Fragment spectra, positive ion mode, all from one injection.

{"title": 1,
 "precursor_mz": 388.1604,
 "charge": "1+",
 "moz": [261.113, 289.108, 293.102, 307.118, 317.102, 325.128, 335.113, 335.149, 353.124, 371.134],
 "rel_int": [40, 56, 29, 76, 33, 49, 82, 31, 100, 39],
 "annotation": ["C15H17O4+", "C16H17O5+ (CH9NO4 lost)", "C15H17O6+ (C2H9NO3 lost)", "C16H19O6+ (CH7NO3 lost)", "C17H17O6+ (H9NO3 lost)", "C16H21O7+ (CH5NO2 lost)", "C17H19O7+ (2 H2O + NH3 lost)", "", "C17H21O8+ (H2O + NH3 lost)", "C17H23O9+ (NH3 lost)"]}
-> Ion C17H26NO9+, likely [M+NH4]+ of C17H22O9; structure open. Likely class: Prenol lipids. Estimated probability 0.99. RT = 3.7 min

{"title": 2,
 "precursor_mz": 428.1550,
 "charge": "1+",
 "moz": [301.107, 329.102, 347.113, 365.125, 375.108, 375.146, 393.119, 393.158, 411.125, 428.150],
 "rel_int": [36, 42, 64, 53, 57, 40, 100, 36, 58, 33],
 "annotation": ["C17H17O5+", "C18H17O6+ (CH9NO4 lost)", "C18H19O7+ (CH7NO3 lost)", "C18H21O8+ (CH5NO2 lost)", "C19H19O8+ (2 H2O + NH3 lost)", "", "C19H21O9+ (H2O + NH3 lost)", "", "", ""]}
-> Composition C19H26NO10+; not identified further. Estimated probability 0.99. RT = 3.4 min

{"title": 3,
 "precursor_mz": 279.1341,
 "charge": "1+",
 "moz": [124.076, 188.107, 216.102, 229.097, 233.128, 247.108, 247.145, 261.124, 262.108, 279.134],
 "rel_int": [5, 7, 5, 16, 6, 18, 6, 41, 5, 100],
 "annotation": ["C7H10NO+", "C12H14NO+ (C2H5NO3 lost)", "C13H14NO2+ (CH5NO2 lost)", "C13H13N2O2+ (CH6O2 lost)", "C13H17N2O2+ (CH2O2 lost)", "C13H15N2O3+ (CH4O lost)", "", "C14H17N2O3+ (H2O lost)", "C14H16NO4+ (NH3 lost)", "precursor"]}
-> Composition C14H19N2O4+; not identified further. Estimated probability 0.95. RT = 3.6 min

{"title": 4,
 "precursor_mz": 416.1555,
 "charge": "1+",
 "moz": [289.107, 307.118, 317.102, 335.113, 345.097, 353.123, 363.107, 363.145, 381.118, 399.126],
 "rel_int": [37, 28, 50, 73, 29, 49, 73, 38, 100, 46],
 "annotation": ["C16H17O5+", "C16H19O6+", "C17H17O6+ (CH9NO4 lost)", "C17H19O7+ (CH7NO3 lost)", "", "C17H21O8+ (CH5NO2 lost)", "", "", "C18H21O9+ (H2O + NH3 lost)", ""]}
-> Ion C18H26NO10+, likely [M+NH4]+ of C18H22O10; structure open. Estimated probability 0.99. RT = 3.3 min

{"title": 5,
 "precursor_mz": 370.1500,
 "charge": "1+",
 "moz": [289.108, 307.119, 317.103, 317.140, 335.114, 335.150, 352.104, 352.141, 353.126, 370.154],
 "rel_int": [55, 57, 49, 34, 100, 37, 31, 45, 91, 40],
 "annotation": ["C16H17O5+ (CH7NO3 lost)", "C16H19O6+ (CH5NO2 lost)", "C17H17O6+ (2 H2O + NH3 lost)", "", "C17H19O7+ (H2O + NH3 lost)", "", "", "C17H22NO7+ (H2O lost)", "", "precursor"]}
-> Composition C17H24NO8+; not identified further. Estimated probability 1.00. RT = 3.4 min

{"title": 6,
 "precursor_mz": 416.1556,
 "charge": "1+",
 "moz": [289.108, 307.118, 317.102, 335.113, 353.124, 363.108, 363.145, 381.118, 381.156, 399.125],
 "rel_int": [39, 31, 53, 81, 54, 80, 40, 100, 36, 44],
 "annotation": ["C16H17O5+", "C16H19O6+", "C17H17O6+ (CH9NO4 lost)", "C17H19O7+ (CH7NO3 lost)", "C17H21O8+ (CH5NO2 lost)", "C18H19O8+ (2 H2O + NH3 lost)", "", "C18H21O9+ (H2O + NH3 lost)", "", ""]}
-> Ion C18H26NO10+, likely [M+NH4]+ of C18H22O10; structure open. Estimated probability 0.99. RT = 3.5 min

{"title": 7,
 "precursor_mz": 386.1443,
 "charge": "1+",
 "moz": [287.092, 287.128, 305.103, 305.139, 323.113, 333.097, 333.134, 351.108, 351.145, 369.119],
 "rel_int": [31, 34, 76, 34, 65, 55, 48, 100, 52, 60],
 "annotation": ["C16H15O5+ (CH9NO4 lost)", "", "C16H17O6+ (CH7NO3 lost)", "", "C16H19O7+ (CH5NO2 lost)", "C17H17O7+ (2 H2O + NH3 lost)", "", "C17H19O8+ (H2O + NH3 lost)", "", "C17H21O9+ (NH3 lost)"]}
-> Composition C17H24NO9+; not identified further. Estimated probability 1.00. RT = 3.4 min

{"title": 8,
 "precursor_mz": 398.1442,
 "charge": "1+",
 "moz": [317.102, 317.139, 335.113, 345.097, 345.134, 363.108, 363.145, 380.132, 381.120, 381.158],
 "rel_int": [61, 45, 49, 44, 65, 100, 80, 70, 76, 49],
 "annotation": ["C17H17O6+ (CH7NO3 lost)", "", "C17H19O7+ (CH5NO2 lost)", "C18H17O7+ (2 H2O + NH3 lost)", "", "C18H19O8+ (H2O + NH3 lost)", "", "", "C18H21O9+ (NH3 lost)", ""]}
-> Composition C18H24NO9+; not identified further. Estimated probability 0.95. RT = 3.5 min

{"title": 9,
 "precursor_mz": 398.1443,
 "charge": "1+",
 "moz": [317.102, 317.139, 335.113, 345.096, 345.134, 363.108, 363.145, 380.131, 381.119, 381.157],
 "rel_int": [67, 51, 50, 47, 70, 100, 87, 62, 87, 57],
 "annotation": ["C17H17O6+ (CH7NO3 lost)", "", "C17H19O7+ (CH5NO2 lost)", "", "", "C18H19O8+ (H2O + NH3 lost)", "", "", "C18H21O9+ (NH3 lost)", ""]}
-> Composition C18H24NO9+; not identified further. Estimated probability 0.95. RT = 3.6 min

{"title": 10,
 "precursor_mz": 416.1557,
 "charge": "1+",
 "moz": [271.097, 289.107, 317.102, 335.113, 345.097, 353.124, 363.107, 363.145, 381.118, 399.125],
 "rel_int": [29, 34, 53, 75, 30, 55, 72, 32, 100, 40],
 "annotation": ["C16H15O4+", "C16H17O5+", "C17H17O6+ (CH9NO4 lost)", "C17H19O7+ (CH7NO3 lost)", "C18H17O7+ (H9NO3 lost)", "C17H21O8+ (CH5NO2 lost)", "", "", "C18H21O9+ (H2O + NH3 lost)", ""]}
-> Ion C18H26NO10+, likely [M+NH4]+ of C18H22O10; structure open. Estimated probability 0.99. RT = 3.4 min

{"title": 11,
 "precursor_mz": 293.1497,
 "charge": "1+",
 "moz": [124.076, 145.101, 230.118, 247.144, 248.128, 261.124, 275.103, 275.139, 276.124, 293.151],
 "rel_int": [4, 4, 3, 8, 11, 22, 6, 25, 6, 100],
 "annotation": ["C7H10NO+", "", "C14H16NO2+ (CH5NO2 lost)", "C14H19N2O2+ (CH2O2 lost)", "C14H18NO3+ (CH3NO lost)", "C14H17N2O3+ (CH4O lost)", "", "C15H19N2O3+ (H2O lost)", "C15H18NO4+ (NH3 lost)", "precursor"]}
-> Ion C15H21N2O4+, likely [M+H]+ of C15H20N2O4; structure open. Estimated probability 0.76. RT = 3.5 min.
Structure candidates for C15H20N2O4 [M+H]+, most likely first: Bripiodionen, CC(C)C1OC(=C2C(=O)C(CC(N)=O)N=C2O)C=CC1C, p=0.06; Epiderstatin, CC1CC(C)C(O)=NC1=CC(=O)CC1CC(=O)N=C(O)C1, p=0.05; none of these, p=0.89

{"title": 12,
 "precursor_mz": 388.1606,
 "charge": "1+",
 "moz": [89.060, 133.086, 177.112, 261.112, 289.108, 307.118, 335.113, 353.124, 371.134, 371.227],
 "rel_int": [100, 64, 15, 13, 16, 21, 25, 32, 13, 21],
 "annotation": ["C4H9O2+", "C6H13O3+", "C8H17O4+", "C15H17O4+", "C16H17O5+ (CH9NO4 lost)", "C16H19O6+ (CH7NO3 lost)", "C17H19O7+ (2 H2O + NH3 lost)", "C17H21O8+ (H2O + NH3 lost)", "C17H23O9+ (NH3 lost)", ""]}
-> Ion C17H26NO9+, likely [M+NH4]+ of C17H22O9; structure open. Estimated probability 1.00. RT = 3.5 min

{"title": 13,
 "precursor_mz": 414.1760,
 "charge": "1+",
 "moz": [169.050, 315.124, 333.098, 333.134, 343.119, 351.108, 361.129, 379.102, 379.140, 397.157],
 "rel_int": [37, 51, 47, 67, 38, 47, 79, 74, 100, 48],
 "annotation": ["C8H9O4+", "C18H19O5+ (CH9NO4 lost)", "C17H17O7+ (C2H11NO2 lost)", "C18H21O6+ (CH7NO3 lost)", "C19H19O6+ (H9NO3 lost)", "C17H19O8+ (C2H9NO lost)", "C19H21O7+ (2 H2O + NH3 lost)", "", "C19H23O8+ (H2O + NH3 lost)", ""]}
-> Ion C19H28NO9+, likely [M+NH4]+ of C19H24O9; structure open. Estimated probability 0.98. RT = 3.6 min

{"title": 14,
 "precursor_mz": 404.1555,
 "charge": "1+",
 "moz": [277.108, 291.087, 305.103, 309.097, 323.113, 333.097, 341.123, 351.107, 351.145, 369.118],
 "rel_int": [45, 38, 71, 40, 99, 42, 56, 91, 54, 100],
 "annotation": ["C15H17O5+", "C15H15O6+", "C16H17O6+ (CH9NO4 lost)", "C15H17O7+ (C2H9NO3 lost)", "C16H19O7+ (CH7NO3 lost)", "C17H17O7+ (H9NO3 lost)", "C16H21O8+ (CH5NO2 lost)", "", "", "C17H21O9+ (H2O + NH3 lost)"]}
-> Ion C17H26NO10+, likely [M+NH4]+ of C17H22O10; structure open. Estimated probability 0.93. RT = 3.7 min

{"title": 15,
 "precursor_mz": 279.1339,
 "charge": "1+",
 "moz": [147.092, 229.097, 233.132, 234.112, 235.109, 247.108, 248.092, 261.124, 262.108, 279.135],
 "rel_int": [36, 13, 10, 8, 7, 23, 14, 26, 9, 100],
 "annotation": ["C9H11N2+", "C13H13N2O2+ (CH6O2 lost)", "", "C13H16NO3+ (CH3NO lost)", "C12H15N2O3+ (C2H4O lost)", "C13H15N2O3+ (CH4O lost)", "C13H14NO4+ (CH5N lost)", "C14H17N2O3+ (H2O lost)", "C14H16NO4+ (NH3 lost)", "precursor"]}
-> Composition C14H19N2O4+; not identified further. Estimated probability 0.95. RT = 3.3 min

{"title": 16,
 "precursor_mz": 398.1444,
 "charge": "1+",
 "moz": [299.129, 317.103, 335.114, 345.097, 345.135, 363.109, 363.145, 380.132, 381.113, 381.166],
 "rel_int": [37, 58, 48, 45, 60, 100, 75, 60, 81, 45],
 "annotation": ["", "C17H17O6+ (CH7NO3 lost)", "C17H19O7+ (CH5NO2 lost)", "C18H17O7+ (2 H2O + NH3 lost)", "", "C18H19O8+ (H2O + NH3 lost)", "", "", "", ""]}
-> Composition C18H24NO9+; not identified further. Estimated probability 0.95. RT = 3.4 min

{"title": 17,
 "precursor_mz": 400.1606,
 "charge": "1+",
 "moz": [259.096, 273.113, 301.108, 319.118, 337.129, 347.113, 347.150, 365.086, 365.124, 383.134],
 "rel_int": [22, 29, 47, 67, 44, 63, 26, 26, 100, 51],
 "annotation": ["C15H15O4+", "C16H17O4+", "C17H17O5+ (CH9NO4 lost)", "C17H19O6+ (CH7NO3 lost)", "C17H21O7+ (CH5NO2 lost)", "C18H19O7+ (2 H2O + NH3 lost)", "", "", "C18H21O8+ (H2O + NH3 lost)", "C18H23O9+ (NH3 lost)"]}
-> Ion C18H26NO9+, likely [M+NH4]+ of C18H22O9; structure open. Estimated probability 0.97. RT = 3.4 min

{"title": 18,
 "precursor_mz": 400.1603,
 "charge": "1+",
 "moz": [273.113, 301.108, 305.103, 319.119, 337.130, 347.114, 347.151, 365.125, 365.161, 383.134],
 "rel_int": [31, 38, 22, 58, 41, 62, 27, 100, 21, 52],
 "annotation": ["C16H17O4+", "C17H17O5+ (CH9NO4 lost)", "C16H17O6+ (C2H9NO3 lost)", "C17H19O6+ (CH7NO3 lost)", "C17H21O7+ (CH5NO2 lost)", "C18H19O7+ (2 H2O + NH3 lost)", "", "C18H21O8+ (H2O + NH3 lost)", "", "C18H23O9+ (NH3 lost)"]}
-> Composition C18H26NO9+; not identified further. Estimated probability 1.00. RT = 3.6 min

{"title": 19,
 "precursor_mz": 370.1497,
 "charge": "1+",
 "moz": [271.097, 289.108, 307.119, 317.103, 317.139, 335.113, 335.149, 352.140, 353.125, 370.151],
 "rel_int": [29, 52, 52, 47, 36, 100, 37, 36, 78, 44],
 "annotation": ["C16H15O4+ (CH9NO4 lost)", "C16H17O5+ (CH7NO3 lost)", "C16H19O6+ (CH5NO2 lost)", "C17H17O6+ (2 H2O + NH3 lost)", "", "C17H19O7+ (H2O + NH3 lost)", "", "C17H22NO7+ (H2O lost)", "C17H21O8+ (NH3 lost)", "precursor"]}
-> Composition C17H24NO8+; not identified further. Estimated probability 0.99. RT = 3.6 min

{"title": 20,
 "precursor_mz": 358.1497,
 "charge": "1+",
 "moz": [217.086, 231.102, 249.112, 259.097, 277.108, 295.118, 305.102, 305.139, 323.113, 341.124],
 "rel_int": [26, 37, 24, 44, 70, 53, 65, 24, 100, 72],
 "annotation": ["C13H13O3+", "C14H15O3+", "C14H17O4+", "C15H15O4+ (CH9NO4 lost)", "C15H17O5+ (CH7NO3 lost)", "C15H19O6+ (CH5NO2 lost)", "C16H17O6+ (2 H2O + NH3 lost)", "", "C16H19O7+ (H2O + NH3 lost)", "C16H21O8+ (NH3 lost)"]}
-> Composition C16H24NO8+; not identified further. Estimated probability 1.00. RT = 3.4 min

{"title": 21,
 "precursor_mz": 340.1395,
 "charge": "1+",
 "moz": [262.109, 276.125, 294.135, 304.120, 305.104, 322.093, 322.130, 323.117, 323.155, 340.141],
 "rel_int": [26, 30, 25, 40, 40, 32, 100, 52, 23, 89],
 "annotation": ["C14H16NO4+ (C2H6O3 lost)", "C15H18NO4+ (CH2O2 + H2O lost)", "C15H20NO5+ (CH2O2 lost)", "C16H18NO5+ (2 H2O lost)", "", "", "C16H20NO6+ (H2O lost)", "", "", "precursor"]}
-> Composition C16H22NO7+; not identified further. Estimated probability 1.00. RT = 3.4 min

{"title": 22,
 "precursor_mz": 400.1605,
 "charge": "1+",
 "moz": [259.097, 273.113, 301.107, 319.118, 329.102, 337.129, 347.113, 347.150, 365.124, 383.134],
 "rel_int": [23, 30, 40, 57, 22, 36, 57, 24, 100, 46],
 "annotation": ["C15H15O4+", "C16H17O4+", "C17H17O5+ (CH9NO4 lost)", "C17H19O6+ (CH7NO3 lost)", "", "C17H21O7+ (CH5NO2 lost)", "C18H19O7+ (2 H2O + NH3 lost)", "", "C18H21O8+ (H2O + NH3 lost)", "C18H23O9+ (NH3 lost)"]}
-> Composition C18H26NO9+; not identified further. Estimated probability 1.00. RT = 3.5 min

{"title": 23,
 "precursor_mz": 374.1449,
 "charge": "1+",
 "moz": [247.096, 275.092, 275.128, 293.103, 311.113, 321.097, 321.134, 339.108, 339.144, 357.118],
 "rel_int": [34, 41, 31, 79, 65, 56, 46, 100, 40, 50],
 "annotation": ["C14H15O4+", "C15H15O5+ (CH9NO4 lost)", "", "C15H17O6+ (CH7NO3 lost)", "C15H19O7+ (CH5NO2 lost)", "C16H17O7+ (2 H2O + NH3 lost)", "", "C16H19O8+ (H2O + NH3 lost)", "", "C16H21O9+ (NH3 lost)"]}
-> Ion C16H24NO9+, likely [M+NH4]+ of C16H20O9; structure open. Estimated probability 0.99. RT = 3.6 min

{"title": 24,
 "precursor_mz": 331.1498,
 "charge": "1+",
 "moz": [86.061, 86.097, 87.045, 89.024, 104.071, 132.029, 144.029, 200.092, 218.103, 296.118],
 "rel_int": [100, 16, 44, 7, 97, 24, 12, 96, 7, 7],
 "annotation": ["C4H8NO+", "C5H12N+", "C4H7O2+", "C3H5O3+", "C4H10NO2+", "C4H6NO4+", "C5H6NO4+", "C9H14NO4+", "C9H16NO5+", ""]}
-> Ion C14H23N2O7+, likely [M+H]+ of C14H22N2O7; structure open. Likely class: Carboxylic acids and derivatives. Estimated probability 0.89. RT = 3.6 min.
Structure candidates for C14H22N2O7 [M+H]+, most likely first: CC(C)CC(NC(=O)C1OC1C(=O)O)C(=O)NCCCC(=O)O (in silico), p=0.10; CCC(C)C(NC(=O)C1OC1C(=O)O)C(=O)NCCCC(=O)O (in silico), p=0.05; none of these, p=0.85

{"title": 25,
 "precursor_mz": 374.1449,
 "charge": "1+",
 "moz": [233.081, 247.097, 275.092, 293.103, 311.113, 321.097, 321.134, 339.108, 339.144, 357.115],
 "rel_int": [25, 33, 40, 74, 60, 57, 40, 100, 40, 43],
 "annotation": ["C13H13O4+", "C14H15O4+", "C15H15O5+ (CH9NO4 lost)", "C15H17O6+ (CH7NO3 lost)", "C15H19O7+ (CH5NO2 lost)", "C16H17O7+ (2 H2O + NH3 lost)", "", "C16H19O8+ (H2O + NH3 lost)", "", ""]}
-> Ion C16H24NO9+, likely [M+NH4]+ of C16H20O9; structure open. Estimated probability 0.99. RT = 3.5 min

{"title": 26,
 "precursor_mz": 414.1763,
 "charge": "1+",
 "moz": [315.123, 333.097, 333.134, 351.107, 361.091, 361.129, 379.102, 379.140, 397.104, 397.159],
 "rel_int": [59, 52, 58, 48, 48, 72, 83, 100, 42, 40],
 "annotation": ["C18H19O5+ (CH9NO4 lost)", "C17H17O7+ (C2H11NO2 lost)", "C18H21O6+ (CH7NO3 lost)", "C17H19O8+ (C2H9NO lost)", "", "C19H21O7+ (2 H2O + NH3 lost)", "", "C19H23O8+ (H2O + NH3 lost)", "", ""]}
-> Ion C19H28NO9+, likely [M+NH4]+ of C19H24O9; structure open. Estimated probability 0.97. RT = 3.4 min

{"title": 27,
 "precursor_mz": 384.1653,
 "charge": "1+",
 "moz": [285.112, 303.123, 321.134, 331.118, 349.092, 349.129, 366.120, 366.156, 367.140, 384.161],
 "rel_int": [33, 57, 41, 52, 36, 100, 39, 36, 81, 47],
 "annotation": ["C17H17O4+ (CH9NO4 lost)", "C17H19O5+ (CH7NO3 lost)", "C17H21O6+ (CH5NO2 lost)", "C18H19O6+ (2 H2O + NH3 lost)", "", "C18H21O7+ (H2O + NH3 lost)", "", "C18H24NO7+ (H2O lost)", "C18H23O8+ (NH3 lost)", ""]}
-> Composition C18H26NO8+; not identified further. Estimated probability 1.00. RT = 3.6 min

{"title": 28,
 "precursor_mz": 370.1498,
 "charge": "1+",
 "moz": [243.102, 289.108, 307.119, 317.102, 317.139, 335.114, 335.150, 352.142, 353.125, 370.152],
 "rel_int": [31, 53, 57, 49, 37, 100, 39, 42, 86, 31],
 "annotation": ["C15H15O3+", "C16H17O5+ (CH7NO3 lost)", "C16H19O6+ (CH5NO2 lost)", "C17H17O6+ (2 H2O + NH3 lost)", "", "C17H19O7+ (H2O + NH3 lost)", "", "", "C17H21O8+ (NH3 lost)", "precursor"]}
-> Composition C17H24NO8+; not identified further. Estimated probability 1.00. RT = 3.5 min

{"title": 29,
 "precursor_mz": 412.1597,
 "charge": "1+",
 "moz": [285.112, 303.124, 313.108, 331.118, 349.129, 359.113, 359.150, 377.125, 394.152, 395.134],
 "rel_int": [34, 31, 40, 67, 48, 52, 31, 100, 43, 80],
 "annotation": ["C17H17O4+", "C17H19O5+", "C18H17O5+ (CH9NO4 lost)", "C18H19O6+ (CH7NO3 lost)", "C18H21O7+ (CH5NO2 lost)", "C19H19O7+ (2 H2O + NH3 lost)", "", "C19H21O8+ (H2O + NH3 lost)", "", "C19H23O9+ (NH3 lost)"]}
-> Ion C19H26NO9+, likely [M+NH4]+ of C19H22O9; structure open. Estimated probability 0.95. RT = 3.6 min

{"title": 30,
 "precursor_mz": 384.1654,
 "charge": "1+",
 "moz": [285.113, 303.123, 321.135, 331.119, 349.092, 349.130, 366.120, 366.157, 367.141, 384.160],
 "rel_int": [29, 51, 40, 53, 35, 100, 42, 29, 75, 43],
 "annotation": ["C17H17O4+ (CH9NO4 lost)", "C17H19O5+ (CH7NO3 lost)", "C17H21O6+ (CH5NO2 lost)", "C18H19O6+ (2 H2O + NH3 lost)", "", "C18H21O7+ (H2O + NH3 lost)", "", "C18H24NO7+ (H2O lost)", "", ""]}
-> Composition C18H26NO8+; not identified further. Estimated probability 1.00. RT = 3.5 min

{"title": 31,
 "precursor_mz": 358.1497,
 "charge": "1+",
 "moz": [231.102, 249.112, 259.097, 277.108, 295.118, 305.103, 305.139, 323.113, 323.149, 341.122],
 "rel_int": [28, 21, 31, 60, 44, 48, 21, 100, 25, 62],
 "annotation": ["C14H15O3+", "C14H17O4+", "C15H15O4+ (CH9NO4 lost)", "C15H17O5+ (CH7NO3 lost)", "C15H19O6+ (CH5NO2 lost)", "C16H17O6+ (2 H2O + NH3 lost)", "", "C16H19O7+ (H2O + NH3 lost)", "", ""]}
-> Ion C16H24NO8+, likely [M+NH4]+ of C16H20O8; structure open. Estimated probability 0.96. RT = 3.6 min

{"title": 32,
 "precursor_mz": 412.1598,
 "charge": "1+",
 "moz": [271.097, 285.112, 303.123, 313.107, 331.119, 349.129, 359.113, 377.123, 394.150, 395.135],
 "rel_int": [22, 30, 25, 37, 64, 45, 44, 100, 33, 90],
 "annotation": ["C16H15O4+", "C17H17O4+", "C17H19O5+", "C18H17O5+ (CH9NO4 lost)", "C18H19O6+ (CH7NO3 lost)", "C18H21O7+ (CH5NO2 lost)", "C19H19O7+ (2 H2O + NH3 lost)", "C19H21O8+ (H2O + NH3 lost)", "C19H24NO8+ (H2O lost)", "C19H23O9+ (NH3 lost)"]}
-> Composition C19H26NO9+; not identified further. Estimated probability 1.00. RT = 3.4 min

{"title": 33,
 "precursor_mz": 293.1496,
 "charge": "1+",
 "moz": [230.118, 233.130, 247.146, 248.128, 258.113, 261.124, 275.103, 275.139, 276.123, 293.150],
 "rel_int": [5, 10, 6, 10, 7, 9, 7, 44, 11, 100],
 "annotation": ["C14H16NO2+ (CH5NO2 lost)", "C13H17N2O2+ (C2H4O2 lost)", "", "C14H18NO3+ (CH3NO lost)", "C15H16NO3+ (H2O + NH3 lost)", "C14H17N2O3+ (CH4O lost)", "", "C15H19N2O3+ (H2O lost)", "", "precursor"]}
-> Composition C15H21N2O4+; not identified further. Estimated probability 1.00. RT = 3.4 min

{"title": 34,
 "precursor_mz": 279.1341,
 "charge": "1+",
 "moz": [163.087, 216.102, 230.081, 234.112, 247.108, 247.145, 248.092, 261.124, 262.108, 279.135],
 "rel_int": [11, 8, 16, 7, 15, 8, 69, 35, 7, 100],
 "annotation": ["C9H11N2O+", "C13H14NO2+ (CH5NO2 lost)", "C13H12NO3+ (CH7NO lost)", "", "C13H15N2O3+ (CH4O lost)", "", "C13H14NO4+ (CH5N lost)", "C14H17N2O3+ (H2O lost)", "C14H16NO4+ (NH3 lost)", "precursor"]}
-> Composition C14H19N2O4+; not identified further. Estimated probability 0.95. RT = 3.4 min

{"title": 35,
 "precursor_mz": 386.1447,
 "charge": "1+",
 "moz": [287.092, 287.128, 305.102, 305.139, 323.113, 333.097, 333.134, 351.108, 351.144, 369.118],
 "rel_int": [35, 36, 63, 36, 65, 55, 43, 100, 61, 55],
 "annotation": ["C16H15O5+ (CH9NO4 lost)", "", "C16H17O6+ (CH7NO3 lost)", "", "C16H19O7+ (CH5NO2 lost)", "C17H17O7+ (2 H2O + NH3 lost)", "", "C17H19O8+ (H2O + NH3 lost)", "", "C17H21O9+ (NH3 lost)"]}
-> Composition C17H24NO9+; not identified further. Estimated probability 1.00. RT = 3.5 min

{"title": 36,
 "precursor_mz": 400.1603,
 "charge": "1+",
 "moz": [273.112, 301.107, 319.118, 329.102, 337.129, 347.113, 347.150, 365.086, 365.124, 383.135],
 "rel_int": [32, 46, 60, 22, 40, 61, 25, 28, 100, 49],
 "annotation": ["C16H17O4+", "C17H17O5+ (CH9NO4 lost)", "C17H19O6+ (CH7NO3 lost)", "C18H17O6+ (H9NO3 lost)", "C17H21O7+ (CH5NO2 lost)", "C18H19O7+ (2 H2O + NH3 lost)", "", "", "C18H21O8+ (H2O + NH3 lost)", "C18H23O9+ (NH3 lost)"]}
-> Composition C18H26NO9+; not identified further. Estimated probability 1.00. RT = 3.3 min

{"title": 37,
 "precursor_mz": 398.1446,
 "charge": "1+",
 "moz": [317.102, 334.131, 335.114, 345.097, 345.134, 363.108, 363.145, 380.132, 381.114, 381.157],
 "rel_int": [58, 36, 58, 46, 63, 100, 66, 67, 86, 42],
 "annotation": ["C17H17O6+ (CH7NO3 lost)", "", "C17H19O7+ (CH5NO2 lost)", "C18H17O7+ (2 H2O + NH3 lost)", "", "C18H19O8+ (H2O + NH3 lost)", "", "", "", ""]}
-> Composition C18H24NO9+; not identified further. Estimated probability 0.95. RT = 3.3 min

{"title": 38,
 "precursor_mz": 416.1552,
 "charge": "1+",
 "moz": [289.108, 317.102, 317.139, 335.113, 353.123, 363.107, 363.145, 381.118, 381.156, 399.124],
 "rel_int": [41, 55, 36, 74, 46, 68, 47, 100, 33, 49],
 "annotation": ["C16H17O5+", "C17H17O6+ (CH9NO4 lost)", "", "C17H19O7+ (CH7NO3 lost)", "C17H21O8+ (CH5NO2 lost)", "", "", "C18H21O9+ (H2O + NH3 lost)", "", ""]}
-> Ion C18H26NO10+, likely [M+NH4]+ of C18H22O10; structure open. Estimated probability 0.99. RT = 3.6 min

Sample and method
Source given for the study: environmental samples
Instrument: Q Exactive
Preparation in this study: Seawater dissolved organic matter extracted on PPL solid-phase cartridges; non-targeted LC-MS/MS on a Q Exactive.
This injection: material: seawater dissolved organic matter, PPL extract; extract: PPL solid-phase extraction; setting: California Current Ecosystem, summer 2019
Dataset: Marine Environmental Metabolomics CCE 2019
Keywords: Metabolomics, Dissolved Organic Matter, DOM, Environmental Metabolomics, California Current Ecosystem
